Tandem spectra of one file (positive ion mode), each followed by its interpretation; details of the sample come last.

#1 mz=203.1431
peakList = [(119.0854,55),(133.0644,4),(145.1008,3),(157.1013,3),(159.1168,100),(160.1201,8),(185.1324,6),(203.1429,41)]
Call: Composition C14H19O+; not identified further. It comes off at 177 s.
Peaks:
  203.1429: C14H19O+ (precursor)
  185.1324: C14H17+
  159.1168: C12H15+
  119.0854: C9H11+

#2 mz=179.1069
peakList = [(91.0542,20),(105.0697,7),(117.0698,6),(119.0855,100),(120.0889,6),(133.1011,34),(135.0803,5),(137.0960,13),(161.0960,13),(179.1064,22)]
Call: Level 3: related to the [M+H-H2O]+ ion of 3-hydroxy-4,6-nonadienoic acid, CCC=CC=CC(O)CC(=O)O, with +C2H2 (+26.0157 Da). That gives C11H15O2+. Suggests C2H2 more (two carbons and a double bond). The link is tentative. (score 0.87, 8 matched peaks). It comes off at 164 s.
Peaks:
  179.1064: C11H15O2+ (precursor)
  161.0960: C11H13O+
  137.0960: C9H13O+
  135.0803: C9H11O+
  133.1011: C10H13+
  119.0855: C9H11+
  117.0698: C9H9+
  105.0697: C8H9+
  91.0542: C7H7+

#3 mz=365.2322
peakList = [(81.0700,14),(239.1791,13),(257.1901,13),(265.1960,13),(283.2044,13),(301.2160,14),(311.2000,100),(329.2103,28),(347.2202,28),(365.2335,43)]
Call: Ion C21H33O5+, likely [M+H]+ of C21H32O5; structure open. It comes off at 183 s.
Structure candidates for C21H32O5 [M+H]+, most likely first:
  3a,11b,21-Trihydroxy-20-oxo-5b-pregnan-18-al, CC12CCC(O)CC1CCC1C2C(O)CC2(C=O)C(C(=O)CO)CCC12 (27%)
  Tetrahydrocortisone, CC12CCC(O)CC1CCC1C2C(=O)CC2(C)C1CCC2(O)C(=O)CO (16%)
  Tetrahydroaldosterone, CC12CCC(O)CC1CCC1C2C2CC3(C(O)O2)C(C(=O)CO)CCC13 (5%)
  something else (52%)
Peaks:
  365.2335: C21H33O5+ (precursor)
  347.2202: C21H31O4+
  329.2103: C21H29O3+
  311.2000: C21H27O2+
  301.2160: C20H29O2+
  283.2044: C20H27O+
  265.1960: C20H25+
  257.1901: C18H25O+
  239.1791: C18H23+
  81.0700: C6H9+

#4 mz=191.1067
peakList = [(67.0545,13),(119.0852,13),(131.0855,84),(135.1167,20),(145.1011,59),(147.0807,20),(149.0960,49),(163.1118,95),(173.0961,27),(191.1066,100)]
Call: Composition C12H15O2+; not identified further. It comes off at 161 s.
Peaks:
  191.1066: C12H15O2+ (precursor)
  173.0961: C12H13O+
  163.1118: C11H15O+
  149.0960: C10H13O+
  147.0807: C10H11O+
  145.1011: C11H13+
  135.1167: C10H15+
  131.0855: C10H11+
  119.0852: C9H11+
  67.0545: C5H7+

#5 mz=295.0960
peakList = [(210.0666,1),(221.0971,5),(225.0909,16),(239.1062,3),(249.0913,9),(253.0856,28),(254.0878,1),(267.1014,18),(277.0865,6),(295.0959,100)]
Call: Composition C18H15O4+; not identified further. It comes off at 203 s.
Peaks:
  295.0959: C18H15O4+ (precursor)
  277.0865: C18H13O3+
  267.1014: C17H15O3+
  253.0856: C16H13O3+
  249.0913: C17H13O2+
  239.1062: C16H15O2+
  225.0909: C15H13O2+

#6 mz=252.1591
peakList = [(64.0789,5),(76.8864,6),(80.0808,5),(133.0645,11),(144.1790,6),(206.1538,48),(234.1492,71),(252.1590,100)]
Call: Ion C14H22NO3+, likely [M+H]+ of C14H21NO3; structure open. It comes off at 182 s.
Structure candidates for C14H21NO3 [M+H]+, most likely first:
  CC(C)CC(NCCc1ccc(O)cc1)C(=O)O (10%)
  8-(5-hydroxy-6-methyl-2-pyridinyl)octanoic acid, Cc1nc(CCCCCCCC(=O)O)ccc1O (6%)
  2-[(2-hydroxy-2-phenylethyl)amino]-4-methylpentanoic acid, CC(C)CC(NCC(O)c1ccccc1)C(=O)O (5%)
  something else (79%)
Peaks:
  252.1590: C14H22NO3+ (precursor)
  234.1492: C14H20NO2+
  206.1538: C13H20NO+
  133.0645: C9H9O+

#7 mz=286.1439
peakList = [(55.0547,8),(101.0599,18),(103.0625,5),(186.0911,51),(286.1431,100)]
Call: Composition C17H20NO3+; not identified further. It comes off at 134 s.
Peaks:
  286.1431: C17H20NO3+ (precursor)
  186.0911: C12H12NO+
  101.0599: C5H9O2+
  55.0547: C4H7+

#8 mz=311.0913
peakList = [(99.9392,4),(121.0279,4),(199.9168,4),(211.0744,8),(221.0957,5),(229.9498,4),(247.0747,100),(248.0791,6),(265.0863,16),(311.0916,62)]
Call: Composition C18H15O5+; not identified further. It comes off at 191 s.
Peaks:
  311.0916: C18H15O5+ (precursor)
  265.0863: C17H13O3+
  247.0747: C17H11O2+
  221.0957: C16H13O+
  211.0744: C14H11O2+

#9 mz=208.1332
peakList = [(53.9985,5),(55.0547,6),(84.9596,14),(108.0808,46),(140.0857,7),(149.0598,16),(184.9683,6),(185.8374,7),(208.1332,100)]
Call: Composition C12H18NO2+; not identified further. It comes off at 186 s.
Peaks:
  208.1332: C12H18NO2+ (precursor)
  149.0598: C9H9O2+
  108.0808: C7H10N+
  55.0547: C4H7+

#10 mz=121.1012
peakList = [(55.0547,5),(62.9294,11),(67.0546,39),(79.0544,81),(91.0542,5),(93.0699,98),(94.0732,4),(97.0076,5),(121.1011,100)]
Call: Composition C9H13+; not identified further. It comes off at 161 s.
Peaks:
  121.1011: C9H13+ (precursor)
  93.0699: C7H9+
  91.0542: C7H7+
  79.0544: C6H7+
  67.0546: C5H7+
  55.0547: C4H7+

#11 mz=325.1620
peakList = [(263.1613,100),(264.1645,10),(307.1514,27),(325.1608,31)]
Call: Ion C15H26NaO6+, likely [M+Na]+ of C15H26O6; structure open. It comes off at 178 s.
Peaks:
  325.1608: C15H26NaO6+ (precursor)
  307.1514: C15H24NaO5+
  263.1613: C14H24NaO3+

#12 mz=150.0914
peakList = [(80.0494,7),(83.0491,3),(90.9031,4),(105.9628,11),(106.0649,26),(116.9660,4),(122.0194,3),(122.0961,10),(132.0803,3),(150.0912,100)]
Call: Composition C9H12NO+; not identified further. It comes off at 194 s.
Peaks:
  150.0912: C9H12NO+ (precursor)
  132.0803: C9H10N+
  122.0961: C8H12N+
  106.0649: C7H8N+
  83.0491: C5H7O+
  80.0494: C5H6N+

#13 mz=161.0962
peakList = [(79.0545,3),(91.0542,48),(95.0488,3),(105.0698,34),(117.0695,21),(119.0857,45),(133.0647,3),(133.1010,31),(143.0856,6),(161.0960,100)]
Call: Composition C11H13O+; not identified further. It comes off at 166 s.
Peaks:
  161.0960: C11H13O+ (precursor)
  143.0856: C11H11+
  133.1010: C10H13+
  133.0647: C9H9O+
  119.0857: C9H11+
  117.0695: C9H9+
  105.0698: C8H9+
  95.0488: C6H7O+
  91.0542: C7H7+
  79.0545: C6H7+

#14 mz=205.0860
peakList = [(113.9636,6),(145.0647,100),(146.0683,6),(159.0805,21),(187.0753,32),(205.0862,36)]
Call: Composition C12H13O3+; not identified further. It comes off at 196 s.
Peaks:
  205.0862: C12H13O3+ (precursor)
  187.0753: C12H11O2+
  159.0805: C11H11O+
  145.0647: C10H9O+

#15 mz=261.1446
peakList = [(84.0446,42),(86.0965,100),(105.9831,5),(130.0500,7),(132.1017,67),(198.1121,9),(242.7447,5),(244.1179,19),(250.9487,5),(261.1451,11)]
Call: C11H20N2O5, seen as [M+H]+. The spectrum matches gamma-Glutamylleucine, C(=O)(O)C(N)CCC(=O)NC(CC(C)C)C(=O)O (MSI level 2). Isomers are not excluded. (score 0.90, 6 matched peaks). It comes off at 64 s.
Peaks:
  261.1451: C11H21N2O5+ (precursor)
  244.1179: C11H18NO5+
  198.1121: C10H16NO3+
  132.1017: C6H14NO2+
  130.0500: C5H8NO3+
  86.0965: C5H12N+
  84.0446: C4H6NO+

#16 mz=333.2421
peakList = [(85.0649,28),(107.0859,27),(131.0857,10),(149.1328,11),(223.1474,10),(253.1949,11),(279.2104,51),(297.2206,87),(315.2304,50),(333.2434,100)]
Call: Level 3: C21H32O3 | [M+H]+ | Alfaxalone or isomer | CC(=O)C1CCC2C3CCC4CC(O)CCC4(C)C3C(=O)CC12C. It comes off at 199 s.
Peaks:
  333.2434: C21H33O3+ (precursor)
  315.2304: C21H31O2+
  297.2206: C21H29O+
  279.2104: C21H27+
  149.1328: C11H17+
  131.0857: C10H11+
  107.0859: C8H11+
  85.0649: C5H9O+

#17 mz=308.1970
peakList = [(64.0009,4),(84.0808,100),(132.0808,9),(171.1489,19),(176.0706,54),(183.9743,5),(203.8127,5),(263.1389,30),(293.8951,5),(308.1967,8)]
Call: Composition C16H26N3O3+; not identified further. It comes off at 126 s.
Peaks:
  308.1967: C16H26N3O3+ (precursor)
  263.1389: C14H19N2O3+
  176.0706: C10H10NO2+
  171.1489: C9H19N2O+
  132.0808: C9H10N+
  84.0808: C5H10N+

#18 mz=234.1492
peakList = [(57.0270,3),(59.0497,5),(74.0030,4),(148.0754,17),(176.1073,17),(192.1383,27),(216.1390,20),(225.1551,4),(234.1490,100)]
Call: Composition C14H20NO2+; not identified further. It comes off at 155 s.
Peaks:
  234.1490: C14H20NO2+ (precursor)
  216.1390: C14H18NO+
  192.1383: C12H18NO+
  176.1073: C11H14NO+
  148.0754: C9H10NO+
  59.0497: C3H7O+

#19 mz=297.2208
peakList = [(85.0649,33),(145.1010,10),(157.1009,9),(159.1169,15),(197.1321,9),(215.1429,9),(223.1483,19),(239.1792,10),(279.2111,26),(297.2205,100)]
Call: Composition C21H29O+; not identified further. Class: Steroids and steroid derivatives. It comes off at 198 s.
Peaks:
  297.2205: C21H29O+ (precursor)
  279.2111: C21H27+
  239.1792: C18H23+
  223.1483: C17H19+
  215.1429: C15H19O+
  197.1321: C15H17+
  159.1169: C12H15+
  157.1009: C12H13+
  145.1010: C11H13+
  85.0649: C5H9O+

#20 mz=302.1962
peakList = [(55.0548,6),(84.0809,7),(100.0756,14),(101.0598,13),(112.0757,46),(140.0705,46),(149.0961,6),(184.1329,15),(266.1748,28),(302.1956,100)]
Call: Ion C15H28NO5+, likely [M+H]+ of C15H27NO5; structure open. It comes off at 158 s.
Peaks:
  302.1956: C15H28NO5+ (precursor)
  266.1748: C15H24NO3+
  184.1329: C10H18NO2+
  149.0961: C10H13O+
  140.0705: C7H10NO2+
  112.0757: C6H10NO+
  101.0598: C5H9O2+
  100.0756: C5H10NO+
  84.0809: C5H10N+
  55.0548: C4H7+

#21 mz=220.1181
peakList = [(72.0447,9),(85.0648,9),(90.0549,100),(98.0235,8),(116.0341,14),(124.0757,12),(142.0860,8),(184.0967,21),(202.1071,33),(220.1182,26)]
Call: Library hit: pantothenic acid; C9H17NO5; [M+H]+; CC(C)(CO)C(O)C(=O)NCCC(=O)O. It comes off at 32 s.
Peaks:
  220.1182: C9H18NO5+ (precursor)
  202.1071: C9H16NO4+
  184.0967: C9H14NO3+
  142.0860: C7H12NO2+
  124.0757: C7H10NO+
  116.0341: C4H6NO3+
  98.0235: C4H4NO2+
  90.0549: C3H8NO2+
  85.0648: C5H9O+
  72.0447: C3H6NO+

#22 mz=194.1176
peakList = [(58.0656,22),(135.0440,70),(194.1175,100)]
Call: Ion C11H16NO2+, likely [M+H]+ of C11H15NO2; structure open. It comes off at 100 s.
Structure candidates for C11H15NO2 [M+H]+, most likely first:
  1,3-Benzodioxolylbutanamine, CCC(N)Cc1ccc2c(c1)OCO2 (22%)
  3-[[ethyl(methyl)amino]methyl]benzoic acid, CCN(C)Cc1cccc(C(=O)O)c1 (5%)
  something else (73%)
Peaks:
  194.1175: C11H16NO2+ (precursor)
  135.0440: C8H7O2+
  58.0656: C3H8N+

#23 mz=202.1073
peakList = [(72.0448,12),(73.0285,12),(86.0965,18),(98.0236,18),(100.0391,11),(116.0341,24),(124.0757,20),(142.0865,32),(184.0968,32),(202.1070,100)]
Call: Composition C9H16NO4+; not identified further. It comes off at 33 s.
Peaks:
  202.1070: C9H16NO4+ (precursor)
  184.0968: C9H14NO3+
  142.0865: C7H12NO2+
  124.0757: C7H10NO+
  116.0341: C4H6NO3+
  100.0391: C4H6NO2+
  98.0236: C4H4NO2+
  86.0965: C5H12N+
  73.0285: C3H5O2+
  72.0448: C3H6NO+

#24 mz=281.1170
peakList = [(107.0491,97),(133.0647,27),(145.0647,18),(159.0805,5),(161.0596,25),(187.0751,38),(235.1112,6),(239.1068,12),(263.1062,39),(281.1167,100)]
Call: Composition C18H17O3+; not identified further. It comes off at 195 s.
Peaks:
  281.1167: C18H17O3+ (precursor)
  263.1062: C18H15O2+
  239.1068: C16H15O2+
  235.1112: C17H15O+
  187.0751: C12H11O2+
  161.0596: C10H9O2+
  159.0805: C11H11O+
  145.0647: C10H9O+
  133.0647: C9H9O+
  107.0491: C7H7O+

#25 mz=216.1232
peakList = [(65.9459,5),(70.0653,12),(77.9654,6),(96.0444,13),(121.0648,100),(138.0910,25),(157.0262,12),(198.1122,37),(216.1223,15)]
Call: Ion C10H18NO4+, likely [M+H]+ of C10H17NO4; structure open. It comes off at 38 s.
Peaks:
  216.1223: C10H18NO4+ (precursor)
  198.1122: C10H16NO3+
  138.0910: C8H12NO+
  121.0648: C8H9O+
  96.0444: C5H6NO+
  70.0653: C4H8N+

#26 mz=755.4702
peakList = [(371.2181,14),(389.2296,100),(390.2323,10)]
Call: Composition C42H68NaO10+; not identified further. It comes off at 200 s.
Peaks:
  389.2296: C21H34NaO5+
  371.2181: C21H32NaO4+

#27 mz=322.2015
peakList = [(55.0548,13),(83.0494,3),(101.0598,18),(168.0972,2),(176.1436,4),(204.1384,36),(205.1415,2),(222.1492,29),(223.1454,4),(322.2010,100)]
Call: Composition C18H28NO4+; not identified further. It comes off at 169 s.
Peaks:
  322.2010: C18H28NO4+ (precursor)
  222.1492: C13H20NO2+
  204.1384: C13H18NO+
  176.1436: C12H18N+
  101.0598: C5H9O2+
  83.0494: C5H7O+
  55.0548: C4H7+

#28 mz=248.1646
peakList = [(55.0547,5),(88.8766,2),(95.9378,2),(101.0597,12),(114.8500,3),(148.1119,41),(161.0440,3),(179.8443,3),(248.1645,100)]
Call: Composition C15H22NO2+; not identified further. It comes off at 146 s.
Peaks:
  248.1645: C15H22NO2+ (precursor)
  148.1119: C10H14N+
  101.0597: C5H9O2+
  55.0547: C4H7+

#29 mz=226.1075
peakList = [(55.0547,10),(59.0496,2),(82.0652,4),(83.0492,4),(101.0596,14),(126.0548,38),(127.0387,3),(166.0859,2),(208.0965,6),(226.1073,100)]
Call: Ion C11H16NO4+, likely [M+H]+ of C11H15NO4; structure open. It comes off at 42 s.
Structure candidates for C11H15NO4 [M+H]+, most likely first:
  5-(3-hydroxy-2-methyl-4-oxo-1-pyridinyl)pentanoic acid, Cc1c(O)c(=O)ccn1CCCCC(=O)O (17%)
  Cc1cc(O)cc(=O)n1CCCCC(=O)O (in silico) (6%)
  something else (77%)
Peaks:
  226.1073: C11H16NO4+ (precursor)
  208.0965: C11H14NO3+
  166.0859: C9H12NO2+
  127.0387: C6H7O3+
  126.0548: C6H8NO2+
  101.0596: C5H9O2+
  83.0492: C5H7O+
  82.0652: C5H8N+
  59.0496: C3H7O+
  55.0547: C4H7+

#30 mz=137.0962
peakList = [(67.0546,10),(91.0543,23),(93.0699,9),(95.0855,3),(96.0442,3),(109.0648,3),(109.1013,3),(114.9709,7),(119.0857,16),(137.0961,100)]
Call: Composition C9H13O+; not identified further. It comes off at 165 s.
Peaks:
  137.0961: C9H13O+ (precursor)
  119.0857: C9H11+
  109.1013: C8H13+
  109.0648: C7H9O+
  95.0855: C7H11+
  93.0699: C7H9+
  91.0543: C7H7+
  67.0546: C5H7+

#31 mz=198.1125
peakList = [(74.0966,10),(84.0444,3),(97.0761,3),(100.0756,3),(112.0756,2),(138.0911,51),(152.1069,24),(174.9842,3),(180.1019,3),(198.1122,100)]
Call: Composition C10H16NO3+; not identified further. It comes off at 38 s.
Peaks:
  198.1122: C10H16NO3+ (precursor)
  180.1019: C10H14NO2+
  152.1069: C9H14NO+
  138.0911: C8H12NO+
  112.0756: C6H10NO+
  100.0756: C5H10NO+
  84.0444: C4H6NO+
  74.0966: C4H12N+

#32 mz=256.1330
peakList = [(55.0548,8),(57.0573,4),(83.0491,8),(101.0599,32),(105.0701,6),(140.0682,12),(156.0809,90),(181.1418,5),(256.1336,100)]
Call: Ion C16H18NO2+, likely [M]+ of C16H18NO2; structure open. It comes off at 148 s.
Structure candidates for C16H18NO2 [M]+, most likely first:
  O=C(O)CCCC[n+]1ccc(-c2ccccc2)cc1 (in silico) (18%)
  O=C(O)CCCC[n+]1cccc(-c2ccccc2)c1 (in silico) (3%)
  something else (79%)
Peaks:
  256.1336: C16H18NO2+ (precursor)
  156.0809: C11H10N+
  105.0701: C8H9+
  101.0599: C5H9O2+
  83.0491: C5H7O+
  55.0548: C4H7+

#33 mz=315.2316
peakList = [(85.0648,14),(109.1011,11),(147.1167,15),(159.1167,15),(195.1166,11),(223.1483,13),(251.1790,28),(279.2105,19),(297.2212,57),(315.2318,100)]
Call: Composition C21H31O2+; not identified further. It comes off at 198 s.
Peaks:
  315.2318: C21H31O2+ (precursor)
  297.2212: C21H29O+
  279.2105: C21H27+
  251.1790: C19H23+
  159.1167: C12H15+
  147.1167: C11H15+
  109.1011: C8H13+
  85.0648: C5H9O+

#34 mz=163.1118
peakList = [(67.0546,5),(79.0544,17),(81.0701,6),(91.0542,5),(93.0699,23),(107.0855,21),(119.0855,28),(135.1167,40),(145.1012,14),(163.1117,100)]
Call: Composition C11H15O+; not identified further. It comes off at 162 s.
Peaks:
  163.1117: C11H15O+ (precursor)
  145.1012: C11H13+
  135.1167: C10H15+
  119.0855: C9H11+
  107.0855: C8H11+
  93.0699: C7H9+
  91.0542: C7H7+
  81.0701: C6H9+
  79.0544: C6H7+
  67.0546: C5H7+

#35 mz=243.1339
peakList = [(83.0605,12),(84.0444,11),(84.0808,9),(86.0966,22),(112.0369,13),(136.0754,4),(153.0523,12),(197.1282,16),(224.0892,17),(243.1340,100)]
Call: Composition C11H19N2O4+; not identified further. It comes off at 33 s.
Peaks:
  243.1340: C11H19N2O4+ (precursor)
  197.1282: C10H17N2O2+
  136.0754: C8H10NO+
  86.0966: C5H12N+
  84.0808: C5H10N+
  84.0444: C4H6NO+
  83.0605: C4H7N2+

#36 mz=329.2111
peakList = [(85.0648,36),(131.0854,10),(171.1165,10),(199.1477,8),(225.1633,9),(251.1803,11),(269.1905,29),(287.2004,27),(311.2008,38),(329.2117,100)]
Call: Formula only (level 4): ion C21H29O3+; adduct uncertain. It comes off at 160 s.
Peaks:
  329.2117: C21H29O3+ (precursor)
  311.2008: C21H27O2+
  287.2004: C19H27O2+
  269.1905: C19H25O+
  251.1803: C19H23+
  225.1633: C17H21+
  199.1477: C15H19+
  171.1165: C13H15+
  131.0854: C10H11+
  85.0648: C5H9O+

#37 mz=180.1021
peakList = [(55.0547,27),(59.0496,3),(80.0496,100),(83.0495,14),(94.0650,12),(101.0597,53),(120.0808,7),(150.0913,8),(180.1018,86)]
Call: Composition C10H14NO2+; not identified further. It comes off at 142 s.
Structure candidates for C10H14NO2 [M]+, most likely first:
  carboxybutylpyridinium, O=C(O)CCCC[n+]1ccccc1 (29%)
  something else (71%)
Peaks:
  180.1018: C10H14NO2+ (precursor)
  150.0913: C9H12NO+
  120.0808: C8H10N+
  101.0597: C5H9O2+
  94.0650: C6H8N+
  83.0495: C5H7O+
  80.0496: C5H6N+
  55.0547: C4H7+

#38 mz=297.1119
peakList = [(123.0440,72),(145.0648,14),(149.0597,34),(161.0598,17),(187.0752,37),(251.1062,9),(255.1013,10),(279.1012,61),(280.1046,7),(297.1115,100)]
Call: Composition C18H17O4+; not identified further. It comes off at 161 s.
Peaks:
  297.1115: C18H17O4+ (precursor)
  279.1012: C18H15O3+
  255.1013: C16H15O3+
  251.1062: C17H15O2+
  187.0752: C12H11O2+
  161.0598: C10H9O2+
  149.0597: C9H9O2+
  145.0648: C10H9O+
  123.0440: C7H7O2+

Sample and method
Source: Rattus norvegicus
MS platform: Q Exactive
Preparation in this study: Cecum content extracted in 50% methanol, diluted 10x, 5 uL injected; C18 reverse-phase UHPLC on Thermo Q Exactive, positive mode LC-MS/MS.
This injection: extract: 50% MeOH; setting: site MI; method: C18 reverse phase, positive mode, Q Exactive; material: cecum
Project: CMI - SEED - Cecum Metabolomics
